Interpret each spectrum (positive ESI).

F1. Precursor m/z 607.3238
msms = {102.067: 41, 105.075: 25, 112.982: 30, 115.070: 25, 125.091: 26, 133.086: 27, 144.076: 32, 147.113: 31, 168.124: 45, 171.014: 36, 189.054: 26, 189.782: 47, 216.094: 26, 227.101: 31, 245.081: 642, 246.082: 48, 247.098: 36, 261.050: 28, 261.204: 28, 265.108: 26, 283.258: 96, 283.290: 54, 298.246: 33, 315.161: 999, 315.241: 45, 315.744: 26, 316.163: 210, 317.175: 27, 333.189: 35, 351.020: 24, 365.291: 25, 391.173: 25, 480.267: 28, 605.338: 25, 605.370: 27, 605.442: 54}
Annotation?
Composition C34H48NaO8+; not identified further. RT = 6.8 min.
Peaks:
- 315.161: C19H23O4+
- 245.081: C14H13O4+

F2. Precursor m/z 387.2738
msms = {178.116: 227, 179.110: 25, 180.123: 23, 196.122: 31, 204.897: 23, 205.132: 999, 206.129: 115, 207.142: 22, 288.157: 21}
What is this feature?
Composition C20H36N4NaO2+; not identified further. RT = 3.5 min.
Peaks:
- 206.129: C11H16N3O+

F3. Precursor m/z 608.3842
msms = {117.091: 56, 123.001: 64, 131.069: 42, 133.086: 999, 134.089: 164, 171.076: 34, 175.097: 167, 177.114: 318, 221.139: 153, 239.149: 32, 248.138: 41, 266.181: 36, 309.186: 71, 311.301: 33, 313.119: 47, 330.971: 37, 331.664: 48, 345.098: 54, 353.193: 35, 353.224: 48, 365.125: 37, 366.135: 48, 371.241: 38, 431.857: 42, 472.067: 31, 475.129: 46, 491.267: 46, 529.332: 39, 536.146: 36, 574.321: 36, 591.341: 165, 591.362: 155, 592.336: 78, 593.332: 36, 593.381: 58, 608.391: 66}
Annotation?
Composition C26H58NO14+; not identified further. RT = 3.2 min.
Peaks:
- 608.391: C26H58NO14+ (precursor)
- 591.362: C26H55O14+ loss of NH3
- 491.267: C20H43O13+
- 309.186: C21H25O2+
- 221.139: C10H21O5+
- 177.114: C11H15NO+•
- 175.097: C8H15O4+
- 133.086: C6H13O3+
- 117.091: C6H13O2+

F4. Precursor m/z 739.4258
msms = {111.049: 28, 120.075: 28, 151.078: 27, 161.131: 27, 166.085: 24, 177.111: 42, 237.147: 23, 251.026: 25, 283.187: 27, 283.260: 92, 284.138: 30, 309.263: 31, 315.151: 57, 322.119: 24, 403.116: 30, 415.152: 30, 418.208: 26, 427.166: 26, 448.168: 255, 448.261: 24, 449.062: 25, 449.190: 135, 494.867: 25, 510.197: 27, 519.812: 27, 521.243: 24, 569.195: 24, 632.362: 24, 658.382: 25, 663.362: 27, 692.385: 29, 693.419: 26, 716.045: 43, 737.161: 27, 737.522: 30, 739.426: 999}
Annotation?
Best formula C42H52F2N8O2 as [M+H]+; not identified further. RT = 6.7 min.
Peaks:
- 739.426: C42H53F2N8O2+ (precursor)
- 693.419: C41H51F2N8+ loss of CH2O2
- 692.385: C41H48F2N7O+ loss of CH5NO
- 510.197: C31H26F2N3O2+
- 322.119: C16H13FN7+
- 283.260: C14H31N6+
- 151.078: C4H9F2N4+

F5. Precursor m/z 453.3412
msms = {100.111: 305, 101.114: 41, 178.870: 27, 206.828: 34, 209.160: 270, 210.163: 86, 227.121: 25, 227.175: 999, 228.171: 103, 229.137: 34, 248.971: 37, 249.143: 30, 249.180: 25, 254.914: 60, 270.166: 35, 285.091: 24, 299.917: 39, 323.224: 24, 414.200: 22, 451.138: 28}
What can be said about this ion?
Composition C24H45N4O4+; not identified further. RT = 1.3 min.
Peaks:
- 228.171: C11H22N3O2+
- 227.175: C12H23N2O2+
- 209.160: C7H21N4O3+
- 100.111: C6H14N+

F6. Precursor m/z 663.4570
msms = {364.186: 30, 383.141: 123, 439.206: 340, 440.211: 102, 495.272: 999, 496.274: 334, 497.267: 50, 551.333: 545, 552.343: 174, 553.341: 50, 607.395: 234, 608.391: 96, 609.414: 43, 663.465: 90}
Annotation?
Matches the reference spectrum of Tris(2,4-di-tert-butylphenyl)phosphate. Formula C42H63O4P, ion [M+H]+, structure c1(C(C)(C)C)cc(C(C)(C)C)ccc1OP(=O)(Oc1ccc(C(C)(C)C)cc1C(C)(C)C)Oc1ccc(C(C)(C)C)cc1C(C)(C)C. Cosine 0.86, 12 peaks. RT = 10.4 min.
Peaks:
- 607.395: C38H56O4P+ loss of C4H8
- 551.333: C34H48O4P+
- 439.206: C26H32O4P+
- 383.141: C22H24O4P+

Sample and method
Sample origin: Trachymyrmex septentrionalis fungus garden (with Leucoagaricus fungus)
Mass spectrometer: maXis
Material: fungus garden
Method: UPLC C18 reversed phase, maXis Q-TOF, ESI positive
Setting: North Carolina (colony collection site)
Latitude and longitude as deposited: 34.39 N, 79.00 W
Extract: dichloromethane-methanol 2:1
Health: healthy
Project: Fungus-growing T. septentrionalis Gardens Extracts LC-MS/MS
Tags: Trachymyrmex septentrionalis
Repository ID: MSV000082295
